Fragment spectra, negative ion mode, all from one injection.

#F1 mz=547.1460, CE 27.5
(223.0610 100%)(C11H11O5-) (323.0770 84%)(C15H15O8-) (149.0244 72%)(C8H5O3-) (164.0479 53%)(C9H8O3-•) (205.0505 49%)(C11H9O4-) (190.0271 40%)(C10H6O4-•) (121.0296 18%)(C7H5O2-) (175.0036 15%) (208.0375 15%)(C10H8O5-•) (61.9883 12%)
(59.0137 11%)(C2H3O2-) (279.0869 9%) (163.0399 9%)(C9H7O3-) (85.0294 8%)(C4H5O2-) (179.0711 7%)(C10H11O3-) (193.0143 6%)(C9H5O5-) (341.0876 6%)(C15H17O9-) (147.0449 5%)(C9H7O2-)
Assignment: Ion formula C26H27O13-; adduct and structure open. Likely class: Cinnamic acids and derivatives.

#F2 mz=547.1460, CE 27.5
(223.0613 100%)(C11H11O5-) (149.0246 69%)(C8H5O3-) (164.0481 48%)(C9H8O3-•) (208.0378 14%)(C10H8O5-•) (121.0296 14%)(C7H5O2-) (323.0772 10%)(C15H15O8-) (279.0875 7%)(C14H15O6-) (193.0143 7%)(C9H5O5-) (61.9883 7%) (59.0139 5%)(C2H3O2-)
(85.0296 5%)(C4H5O2-) (165.0194 5%)(C8H5O4-) (152.0116 5%) (165.1034 4%) (135.0453 4%)(C8H7O2-) (147.0455 4%)(C9H7O2-) (179.0715 4%)(C10H11O3-) (322.1760 4%)
Assignment: Likely formula C26H28O13 ([M-H]-, ion C26H27O13-). Likely class: Cinnamic acids and derivatives.

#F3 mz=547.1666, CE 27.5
(163.0400 100%)(C9H7O3-) (119.0503 79%)(C8H7O-) (325.0926 41%)(C15H17O8-) (85.0295 5%)(C4H5O2-) (191.0555 4%) (59.0137 4%) (96.9601 3%) (61.9882 3%) (145.0296 3%) (71.0138 3%)
(144.0452 3%) (164.0432 3%) (89.0244 2%)
Assignment: Likely formula C21H28O13 ([M+CH3COO]-, ion C23H31O15-).
Structure candidates for C21H28O13 [M+CH3COO]-, most likely first: O=C(C=Cc1ccc(OC2OC(CO)C(O)C(O)C2O)cc1)OC1OC(CO)C(O)C(O)C1O (in silico), p=14%; none of these, p=86%

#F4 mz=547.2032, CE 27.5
(135.0300 100%)(C4H7O5-) (547.2031 51%)(precursor) (75.0087 34%)(C2H3O3-) (59.0138 33%)(C2H3O2-) (89.0245 21%)(C3H5O3-) (71.0138 18%)(C3H3O2-) (205.1234 11%)(C13H17O2-) (101.0244 9%)(C4H5O3-) (249.1138 8%)(C14H17O4-) (297.0830 8%)(C10H17O10-)
(119.0352 7%)(C4H7O4-) (96.9598 6%) (191.0558 5%)(C7H11O6-) (179.0563 5%)(C6H11O6-) (429.1773 5%)(C20H29O10- (C4H6O4 lost)) (223.1342 5%)(C13H19O3-) (85.0294 5%)(C4H5O2-) (113.0245 5%)(C5H5O3-)
Assignment: Ion formula C24H35O14-; adduct and structure open.

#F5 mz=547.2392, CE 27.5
(503.2498 100%)(C24H39O11- (CO2 lost)) (59.0138 86%)(C2H3O2-) (71.0138 12%)(C3H3O2-) (101.0244 11%)(C4H5O3-) (504.2527 9%) (231.1026 8%)(C14H15O3-) (73.0294 6%)(C3H5O2-) (85.0296 5%)(C4H5O2-) (89.0244 5%)(C3H5O3-) (113.0243 5%)(C5H5O3-)
(187.0766 4%)(C12H11O2-) (191.0559 3%) (485.2401 3%) (461.2406 3%) (119.0348 3%) (401.2193 3%) (329.1756 3%) (96.9600 3%)
Assignment: Tentative composition C25H39O13-.

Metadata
Organism listed for the study: Zanthoxylum armatum
MS platform: Q Exactive
Project: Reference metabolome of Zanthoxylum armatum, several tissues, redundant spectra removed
